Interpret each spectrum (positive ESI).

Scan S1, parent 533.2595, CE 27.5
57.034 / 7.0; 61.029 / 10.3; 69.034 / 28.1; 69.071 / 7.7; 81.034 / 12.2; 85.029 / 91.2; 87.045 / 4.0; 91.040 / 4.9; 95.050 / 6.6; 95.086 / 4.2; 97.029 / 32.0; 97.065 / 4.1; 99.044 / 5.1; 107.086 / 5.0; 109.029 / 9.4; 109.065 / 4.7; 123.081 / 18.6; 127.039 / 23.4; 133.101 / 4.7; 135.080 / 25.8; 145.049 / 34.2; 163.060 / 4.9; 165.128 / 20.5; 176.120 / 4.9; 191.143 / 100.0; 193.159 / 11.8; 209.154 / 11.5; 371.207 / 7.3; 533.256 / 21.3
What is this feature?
Ion formula C25H41O12+; adduct and structure open. (p = 0.98).
Assigned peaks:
533.256 = precursor
371.207 = C19H31O7+
209.154 = C13H21O2+
193.159 = C13H21O+
191.143 = C13H19O+
165.128 = C11H17O+
163.060 = C6H11O5+
145.049 = C6H9O4+
135.080 = C9H11O+
133.101 = C10H13+
127.039 = C6H7O3+
123.081 = C8H11O+
109.065 = C7H9O+
109.029 = C6H5O2+
107.086 = C8H11+
99.044 = C5H7O2+
97.065 = C6H9O+
97.029 = C5H5O2+
95.086 = C7H11+
95.050 = C6H7O+
91.040 = C3H7O3+
87.045 = C4H7O2+
85.029 = C4H5O2+
81.034 = C5H5O+
69.071 = C5H9+
69.034 = C4H5O+
61.029 = C2H5O2+
57.034 = C3H5O+

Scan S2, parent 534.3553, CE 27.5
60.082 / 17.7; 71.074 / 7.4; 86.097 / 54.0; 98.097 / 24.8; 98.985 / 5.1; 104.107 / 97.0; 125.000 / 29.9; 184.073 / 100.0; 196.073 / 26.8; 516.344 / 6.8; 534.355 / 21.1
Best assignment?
[M+H]+ of LPC 19:2, C27H52NO7P (rule-based lipid annotation). Double-bond position and branching are not determined.
Assigned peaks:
534.355 = precursor
516.344 = C27H51NO6P+ (loss of H2O)
196.073 = C6H15NO4P+
184.073 = C5H15NO4P+
125.000 = C2H6O4P+
104.107 = C5H14NO+
98.985 = H4O4P+
98.097 = C6H12N+
86.097 = C5H12N+
60.082 = C3H10N+

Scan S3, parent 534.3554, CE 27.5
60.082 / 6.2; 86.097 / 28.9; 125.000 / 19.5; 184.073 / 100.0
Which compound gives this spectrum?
lysophosphatidylcholine; LPC 19:2; C27H52NO7P; [M+H]+. The chain is known only by its carbons and double bonds.
Assigned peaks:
184.073 = C5H15NO4P+
125.000 = C2H6O4P+
86.097 = C5H12N+
60.082 = C3H10N+

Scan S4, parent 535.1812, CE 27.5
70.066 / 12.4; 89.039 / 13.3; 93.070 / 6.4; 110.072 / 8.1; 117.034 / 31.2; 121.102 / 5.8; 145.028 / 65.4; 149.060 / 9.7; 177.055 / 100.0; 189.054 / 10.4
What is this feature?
The ion is best explained as C26H31O12+.
Assigned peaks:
189.054 = C11H9O3+
177.055 = C10H9O3+
149.060 = C9H9O2+
145.028 = C9H5O2+
121.102 = C9H13+
117.034 = C8H5O+
93.070 = C7H9+
89.039 = C7H5+

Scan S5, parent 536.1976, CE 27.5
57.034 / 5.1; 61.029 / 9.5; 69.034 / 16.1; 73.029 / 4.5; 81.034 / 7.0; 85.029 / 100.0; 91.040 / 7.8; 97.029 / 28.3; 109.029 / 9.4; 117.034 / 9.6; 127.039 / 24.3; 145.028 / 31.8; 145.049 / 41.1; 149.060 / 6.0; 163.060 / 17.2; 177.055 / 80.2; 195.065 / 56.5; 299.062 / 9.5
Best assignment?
C22H34NO14+; most likely C22H30O14 as [M+NH4]+. No structure assigned. Likely class: Organooxygen compounds. (p = 0.97).
Chance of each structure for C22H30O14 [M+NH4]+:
COc1cc(C=CC(=O)O)ccc1OC1OC(COC2OC(CO)C(O)C(O)C2O)C(O)C(O)C1O (in silico) 0.07
COc1cc(C=CC(=O)O)ccc1OC1OC(CO)C(OC2OC(CO)C(O)C(O)C2O)C(O)C1O 0.04
COc1cc(C=CC(=O)O)ccc1OC1OC(CO)C(O)C(O)C1OC1OC(CO)C(O)C(O)C1O (in silico) 0.03
not listed 0.86
Assigned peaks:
299.062 = C9H15O11+
195.065 = C10H11O4+
177.055 = C10H9O3+
163.060 = C6H11O5+
149.060 = C9H9O2+
145.049 = C6H9O4+
145.028 = C9H5O2+
127.039 = C6H7O3+
117.034 = C8H5O+
109.029 = C6H5O2+
97.029 = C5H5O2+
91.040 = C3H7O3+
85.029 = C4H5O2+
81.034 = C5H5O+
73.029 = C3H5O2+
69.034 = C4H5O+
61.029 = C2H5O2+
57.034 = C3H5O+

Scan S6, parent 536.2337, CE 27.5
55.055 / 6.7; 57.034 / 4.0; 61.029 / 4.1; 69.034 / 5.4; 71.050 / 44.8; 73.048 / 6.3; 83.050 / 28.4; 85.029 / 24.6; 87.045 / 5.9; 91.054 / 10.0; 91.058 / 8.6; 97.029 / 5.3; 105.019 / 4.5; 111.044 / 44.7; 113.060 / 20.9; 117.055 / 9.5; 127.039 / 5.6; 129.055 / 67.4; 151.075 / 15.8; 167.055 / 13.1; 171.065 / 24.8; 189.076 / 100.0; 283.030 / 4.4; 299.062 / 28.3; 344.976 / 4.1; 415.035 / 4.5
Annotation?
C23H38NO13+; most likely C23H34O13 as [M+NH4]+. No structure assigned. (p = 0.96).
Assigned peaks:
299.062 = C9H15O11+
283.030 = C8H11O11+
189.076 = C8H13O5+
171.065 = C8H11O4+
167.055 = C5H11O6+
151.075 = C9H11O2+
129.055 = C6H9O3+
127.039 = C6H7O3+
117.055 = C5H9O3+
113.060 = C6H9O2+
111.044 = C6H7O2+
105.019 = C3H5O4+
97.029 = C5H5O2+
91.054 = C7H7+
87.045 = C4H7O2+
85.029 = C4H5O2+
83.050 = C5H7O+
71.050 = C4H7O+
69.034 = C4H5O+
61.029 = C2H5O2+
57.034 = C3H5O+
55.055 = C4H7+

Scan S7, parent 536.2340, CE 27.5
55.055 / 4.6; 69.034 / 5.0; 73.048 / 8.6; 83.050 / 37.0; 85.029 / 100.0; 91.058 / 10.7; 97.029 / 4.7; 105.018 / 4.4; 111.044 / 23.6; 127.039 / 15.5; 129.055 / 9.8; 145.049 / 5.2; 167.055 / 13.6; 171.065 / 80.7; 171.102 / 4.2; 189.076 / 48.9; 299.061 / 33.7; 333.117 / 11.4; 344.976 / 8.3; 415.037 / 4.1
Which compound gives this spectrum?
C23H38NO13+; most likely C23H34O13 as [M+NH4]+. No structure assigned. (p = 0.96).
Assigned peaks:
299.061 = C9H15O11+
189.076 = C8H13O5+
171.102 = C9H15O3+
171.065 = C8H11O4+
167.055 = C5H11O6+
145.049 = C6H9O4+
129.055 = C6H9O3+
127.039 = C6H7O3+
111.044 = C6H7O2+
105.018 = C3H5O4+
97.029 = C5H5O2+
85.029 = C4H5O2+
83.050 = C5H7O+
69.034 = C4H5O+
55.055 = C4H7+

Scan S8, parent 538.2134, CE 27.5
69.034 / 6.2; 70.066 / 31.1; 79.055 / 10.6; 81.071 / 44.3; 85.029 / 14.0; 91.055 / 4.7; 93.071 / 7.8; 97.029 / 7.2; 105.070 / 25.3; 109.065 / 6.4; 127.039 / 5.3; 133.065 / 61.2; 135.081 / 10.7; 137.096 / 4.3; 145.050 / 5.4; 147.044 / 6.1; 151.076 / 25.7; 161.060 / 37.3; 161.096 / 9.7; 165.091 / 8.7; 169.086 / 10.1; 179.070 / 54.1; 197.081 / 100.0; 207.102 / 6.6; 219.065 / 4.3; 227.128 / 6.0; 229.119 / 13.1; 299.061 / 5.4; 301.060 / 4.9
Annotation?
Ion formula C22H36NO14+; adduct and structure open. (p = 1.00).
Assigned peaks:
299.061 = C9H15O11+
227.128 = C12H19O4+
219.065 = C12H11O4+
207.102 = C12H15O3+
197.081 = C10H13O4+
179.070 = C10H11O3+
169.086 = C9H13O3+
165.091 = C10H13O2+
161.096 = C11H13O+
161.060 = C10H9O2+
151.076 = C9H11O2+
147.044 = C9H7O2+
145.050 = C6H9O4+
137.096 = C9H13O+
135.081 = C9H11O+
133.065 = C9H9O+
127.039 = C6H7O3+
109.065 = C7H9O+
105.070 = C8H9+
97.029 = C5H5O2+
93.071 = C7H9+
91.055 = C7H7+
85.029 = C4H5O2+
81.071 = C6H9+
79.055 = C6H7+
69.034 = C4H5O+

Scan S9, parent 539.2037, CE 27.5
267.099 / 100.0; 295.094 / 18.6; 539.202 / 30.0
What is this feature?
No confident match or formula.

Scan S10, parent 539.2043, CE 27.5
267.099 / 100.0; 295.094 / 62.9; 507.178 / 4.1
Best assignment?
No annotation.

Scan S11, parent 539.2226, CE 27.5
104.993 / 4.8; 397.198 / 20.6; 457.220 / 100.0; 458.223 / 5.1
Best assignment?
No annotation.

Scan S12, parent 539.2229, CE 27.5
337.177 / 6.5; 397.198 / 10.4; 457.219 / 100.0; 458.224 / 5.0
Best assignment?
Unassigned.

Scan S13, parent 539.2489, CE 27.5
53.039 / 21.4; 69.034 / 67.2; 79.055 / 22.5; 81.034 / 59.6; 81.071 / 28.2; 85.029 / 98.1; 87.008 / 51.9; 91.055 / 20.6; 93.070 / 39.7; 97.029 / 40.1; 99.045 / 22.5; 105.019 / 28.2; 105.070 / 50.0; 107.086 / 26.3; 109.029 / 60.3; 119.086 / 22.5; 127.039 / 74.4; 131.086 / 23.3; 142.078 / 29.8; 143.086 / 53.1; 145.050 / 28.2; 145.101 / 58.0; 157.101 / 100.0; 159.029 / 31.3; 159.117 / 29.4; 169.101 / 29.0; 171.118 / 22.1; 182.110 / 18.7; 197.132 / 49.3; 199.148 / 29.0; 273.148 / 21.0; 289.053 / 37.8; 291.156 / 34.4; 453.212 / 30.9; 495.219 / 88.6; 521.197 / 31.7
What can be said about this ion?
Ion formula C27H39O11+; adduct and structure open. (p = 0.98).
Assigned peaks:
453.212 = C23H33O9+ (loss of C4H6O2)
199.148 = C15H19+
197.132 = C15H17+
182.110 = C14H14+•
171.118 = C13H15+
169.101 = C13H13+
159.117 = C12H15+
159.029 = C6H7O5+
157.101 = C12H13+
145.101 = C11H13+
145.050 = C6H9O4+
143.086 = C11H11+
142.078 = C11H10+•
131.086 = C10H11+
127.039 = C6H7O3+
119.086 = C9H11+
109.029 = C6H5O2+
107.086 = C8H11+
105.070 = C8H9+
105.019 = C3H5O4+
99.045 = C5H7O2+
97.029 = C5H5O2+
93.070 = C7H9+
91.055 = C7H7+
87.008 = C3H3O3+
85.029 = C4H5O2+
81.071 = C6H9+
81.034 = C5H5O+
79.055 = C6H7+
69.034 = C4H5O+
53.039 = C4H5+

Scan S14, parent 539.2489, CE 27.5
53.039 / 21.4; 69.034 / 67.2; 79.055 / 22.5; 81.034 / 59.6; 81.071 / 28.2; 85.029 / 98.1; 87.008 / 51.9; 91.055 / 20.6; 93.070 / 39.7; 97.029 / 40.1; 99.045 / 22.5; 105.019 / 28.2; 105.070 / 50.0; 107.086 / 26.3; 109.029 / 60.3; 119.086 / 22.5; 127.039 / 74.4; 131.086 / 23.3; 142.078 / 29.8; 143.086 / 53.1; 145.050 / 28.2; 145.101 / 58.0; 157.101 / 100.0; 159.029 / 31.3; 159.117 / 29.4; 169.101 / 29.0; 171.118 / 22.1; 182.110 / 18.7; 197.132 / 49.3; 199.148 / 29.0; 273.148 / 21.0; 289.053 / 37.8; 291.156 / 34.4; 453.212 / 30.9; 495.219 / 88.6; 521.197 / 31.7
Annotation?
Ion formula C27H39O11+; adduct and structure open. (p = 0.98).
Assigned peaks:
453.212 = C23H33O9+ (loss of C4H6O2)
199.148 = C15H19+
197.132 = C15H17+
182.110 = C14H14+•
171.118 = C13H15+
169.101 = C13H13+
159.117 = C12H15+
159.029 = C6H7O5+
157.101 = C12H13+
145.101 = C11H13+
145.050 = C6H9O4+
143.086 = C11H11+
142.078 = C11H10+•
131.086 = C10H11+
127.039 = C6H7O3+
119.086 = C9H11+
109.029 = C6H5O2+
107.086 = C8H11+
105.070 = C8H9+
105.019 = C3H5O4+
99.045 = C5H7O2+
97.029 = C5H5O2+
93.070 = C7H9+
91.055 = C7H7+
87.008 = C3H3O3+
85.029 = C4H5O2+
81.071 = C6H9+
81.034 = C5H5O+
79.055 = C6H7+
69.034 = C4H5O+
53.039 = C4H5+

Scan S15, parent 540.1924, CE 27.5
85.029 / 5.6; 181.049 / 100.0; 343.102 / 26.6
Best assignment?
C21H34NO15+; most likely C21H30O15 as [M+NH4]+. No structure assigned. (p = 0.99).
Chance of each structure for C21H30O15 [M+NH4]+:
COc1cc(C(=O)OCC2OC(OC3(CO)OC(CO)C(O)C3O)C(O)C(O)C2O)cc(OC)c1O 0.11
not listed 0.89
Assigned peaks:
343.102 = C15H19O9+
181.049 = C9H9O4+
85.029 = C4H5O2+

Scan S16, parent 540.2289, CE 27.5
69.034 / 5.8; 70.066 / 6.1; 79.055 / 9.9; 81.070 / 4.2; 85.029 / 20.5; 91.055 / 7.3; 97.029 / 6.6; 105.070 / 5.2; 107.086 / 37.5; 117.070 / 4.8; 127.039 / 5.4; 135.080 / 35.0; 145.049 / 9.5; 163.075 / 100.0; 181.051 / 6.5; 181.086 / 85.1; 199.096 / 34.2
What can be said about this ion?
Ion formula C22H38NO14+; adduct and structure open. Likely class: Prenol lipids. (p = 1.00).
Assigned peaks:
199.096 = C10H15O4+
181.086 = C10H13O3+
163.075 = C10H11O2+
145.049 = C6H9O4+
135.080 = C9H11O+
127.039 = C6H7O3+
117.070 = C9H9+
107.086 = C8H11+
105.070 = C8H9+
97.029 = C5H5O2+
91.055 = C7H7+
85.029 = C4H5O2+
81.070 = C6H9+
79.055 = C6H7+
69.034 = C4H5O+

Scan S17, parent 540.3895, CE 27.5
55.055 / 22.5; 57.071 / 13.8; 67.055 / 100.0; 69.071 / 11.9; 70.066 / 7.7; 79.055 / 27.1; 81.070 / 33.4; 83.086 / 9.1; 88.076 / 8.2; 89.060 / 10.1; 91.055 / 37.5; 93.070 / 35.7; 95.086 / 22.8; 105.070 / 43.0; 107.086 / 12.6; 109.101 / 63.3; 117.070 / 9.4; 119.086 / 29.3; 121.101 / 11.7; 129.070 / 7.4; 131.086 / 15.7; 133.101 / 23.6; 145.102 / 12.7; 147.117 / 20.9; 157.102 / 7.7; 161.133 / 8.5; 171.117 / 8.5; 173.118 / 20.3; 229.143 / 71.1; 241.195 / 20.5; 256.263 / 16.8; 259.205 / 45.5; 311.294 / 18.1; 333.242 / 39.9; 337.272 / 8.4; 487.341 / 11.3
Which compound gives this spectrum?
C30H54NO7+; most likely C30H50O7 as [M+NH4]+. No structure assigned. (p = 0.98).
Assigned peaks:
487.341 = C30H47O5+ (loss of 2 H2O + NH3)
333.242 = C21H33O3+
311.294 = C20H39O2+
259.205 = C18H27O+
256.263 = C16H34NO+
241.195 = C18H25+
229.143 = C12H21O4+
173.118 = C9H17O3+
171.117 = C13H15+
161.133 = C12H17+
157.102 = C12H13+
147.117 = C11H15+
145.102 = C11H13+
133.101 = C10H13+
131.086 = C10H11+
129.070 = C10H9+
121.101 = C9H13+
119.086 = C9H11+
117.070 = C9H9+
109.101 = C8H13+
107.086 = C8H11+
105.070 = C8H9+
95.086 = C7H11+
93.070 = C7H9+
91.055 = C7H7+
83.086 = C6H11+
81.070 = C6H9+
79.055 = C6H7+
69.071 = C5H9+
67.055 = C5H7+
57.071 = C4H9+
55.055 = C4H7+

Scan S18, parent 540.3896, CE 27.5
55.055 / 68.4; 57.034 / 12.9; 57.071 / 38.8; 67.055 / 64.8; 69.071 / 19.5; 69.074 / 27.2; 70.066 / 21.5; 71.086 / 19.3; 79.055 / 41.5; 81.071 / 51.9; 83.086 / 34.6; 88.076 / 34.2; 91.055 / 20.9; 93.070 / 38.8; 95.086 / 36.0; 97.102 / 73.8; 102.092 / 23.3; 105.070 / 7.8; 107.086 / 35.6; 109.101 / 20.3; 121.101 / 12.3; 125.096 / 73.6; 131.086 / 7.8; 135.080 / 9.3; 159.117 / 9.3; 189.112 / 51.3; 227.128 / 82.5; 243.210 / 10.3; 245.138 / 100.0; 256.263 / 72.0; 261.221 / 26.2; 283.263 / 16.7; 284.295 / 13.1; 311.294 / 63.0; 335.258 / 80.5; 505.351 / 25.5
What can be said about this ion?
Ion formula C30H54NO7+; adduct and structure open. (p = 0.99).
Assigned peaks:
335.258 = C21H35O3+
311.294 = C20H39O2+
284.295 = C18H38NO+
283.263 = C18H35O2+
261.221 = C18H29O+
256.263 = C16H34NO+
245.138 = C12H21O5+
227.128 = C12H19O4+
189.112 = C9H17O4+
159.117 = C12H15+
135.080 = C9H11O+
131.086 = C10H11+
125.096 = C8H13O+
121.101 = C9H13+
109.101 = C8H13+
107.086 = C8H11+
105.070 = C8H9+
97.102 = C7H13+
95.086 = C7H11+
93.070 = C7H9+
91.055 = C7H7+
83.086 = C6H11+
81.071 = C6H9+
79.055 = C6H7+
71.086 = C5H11+
69.071 = C5H9+
67.055 = C5H7+
57.071 = C4H9+
57.034 = C3H5O+
55.055 = C4H7+

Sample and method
Source given for the study: Leonurus japonicus
MS platform: Q Exactive
Study: Reference metabolome of Leonurus japonicus, several tissues, redundant spectra removed
